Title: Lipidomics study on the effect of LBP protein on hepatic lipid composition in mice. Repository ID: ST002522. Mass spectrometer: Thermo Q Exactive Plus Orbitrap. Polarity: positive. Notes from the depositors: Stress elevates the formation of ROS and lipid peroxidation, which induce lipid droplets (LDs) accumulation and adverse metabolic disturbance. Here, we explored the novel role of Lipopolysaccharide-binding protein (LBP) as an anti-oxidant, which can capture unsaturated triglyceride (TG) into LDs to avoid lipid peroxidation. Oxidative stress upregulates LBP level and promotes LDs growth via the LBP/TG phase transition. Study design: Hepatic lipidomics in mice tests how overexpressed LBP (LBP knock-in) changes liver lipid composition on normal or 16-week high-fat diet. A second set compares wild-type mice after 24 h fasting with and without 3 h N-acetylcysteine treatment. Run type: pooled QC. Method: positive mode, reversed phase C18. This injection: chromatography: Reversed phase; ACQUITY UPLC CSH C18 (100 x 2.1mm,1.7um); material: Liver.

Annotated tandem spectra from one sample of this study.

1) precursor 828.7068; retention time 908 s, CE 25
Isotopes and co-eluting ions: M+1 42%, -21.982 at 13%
strong (>30%): 81.070 [C6H9+] 95.086 [C7H11+] 531.440 [C34H59O4+] 533.456 [C34H61O4+] 597.487 [C39H65O4+] 599.502 [C39H67O4+]
medium (5-30%): 109.101 [C8H13+] 121.101 [C9H13+] 123.117 [C9H15+] 337.272
Annotation: [M+NH4]+ of TG 49:5, C52H90O6 (rule-based lipid annotation). Sum composition; the individual chains are not resolved.

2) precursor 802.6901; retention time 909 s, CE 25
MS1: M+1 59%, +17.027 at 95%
strong (>30%): 81.070 [C6H9+] 95.086 [C7H11+] 505.424 [C32H57O4+] 531.440 [C34H59O4+] 561.486 573.486 601.518
medium (5-30%): 109.101 [C8H13+] 184.073 543.439
Annotation: triacylglycerol; TG 47:4; C50H88O6; [M+NH4]+.

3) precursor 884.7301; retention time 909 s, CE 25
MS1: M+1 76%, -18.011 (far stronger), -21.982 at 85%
strong (>30%): 573.486 [C35H66NaO4+] 575.502 601.518
medium (5-30%): 81.070 [C6H9+] 88.112 [C5H14N+] 95.086 [C7H11+] 109.101 [C8H13+] 313.273 337.273 [C19H38NaO3+] 549.487
Annotation: Composition C53H99NNaO7+; not identified further. This ion alone may not settle the call. Estimated probability 0.95.

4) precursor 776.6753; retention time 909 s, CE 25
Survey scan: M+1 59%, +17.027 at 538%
strong (>30%): 81.070 [C6H9+] 95.086 [C7H11+] 479.409 [C30H55O4+] 503.409 [C32H55O4+] 549.486 575.502 589.518 [C38H69O4+]
medium (5-30%): 109.101 [C8H13+] 547.471 [C35H63O4+] 577.516
Annotation: Level 3: TG 45:3 | C48H86O6 | [M+NH4]+. Only the total of carbons and double bonds is known.

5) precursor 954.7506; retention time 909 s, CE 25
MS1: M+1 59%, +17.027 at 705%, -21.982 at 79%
strong (>30%): 81.070 [C6H9+] 91.055 [C7H7+] 93.070 [C7H9+] 95.086 [C7H11+] 609.487 [C40H65O4+] 647.502 [C43H67O4+]
medium (5-30%): 119.085 [C9H11+] 121.101 [C9H13+] 131.085 [C10H11+] 635.502
Annotation: Composition C62H100NO6+; not identified further. Estimated probability 0.92.

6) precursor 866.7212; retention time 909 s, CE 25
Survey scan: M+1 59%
strong (>30%): 569.455 599.502 [C39H67O4+]
medium (5-30%): 81.070 [C6H9+] 95.086 [C7H11+] 109.101 [C8H13+] 121.101 [C9H13+] 123.117 [C9H15+] 263.236 337.273 545.455
Annotation: [M+NH4]+ of TG 52:7, C55H92O6 (rule-based lipid annotation).

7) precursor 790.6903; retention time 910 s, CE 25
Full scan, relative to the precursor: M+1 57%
strong (>30%): 491.409 [C31H55O4+] 493.424 519.439 573.486 601.519 [C39H69O4+]
medium (5-30%): 81.070 [C6H9+] 95.086 [C7H11+] 109.101 [C8H13+] 263.236 547.469
Annotation: [M+NH4]+ of TG 46:3, C49H88O6 (rule-based lipid annotation). Sum composition; the individual chains are not resolved.

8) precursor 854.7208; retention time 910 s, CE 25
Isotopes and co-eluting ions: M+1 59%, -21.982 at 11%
strong (>30%): 81.070 [C6H9+] 95.086 [C7H11+] 557.455 [C36H61O4+] 559.471 [C36H63O4+] 571.471 [C37H63O4+] 585.487 [C38H65O4+] 599.503 [C39H67O4+]
medium (5-30%): 109.101 [C8H13+] 123.117 [C9H15+] 597.487 [C39H65O4+]
Annotation: Lipid: TG 51:6 (C54H92O6, [M+NH4]+). Sum composition; the individual chains are not resolved.
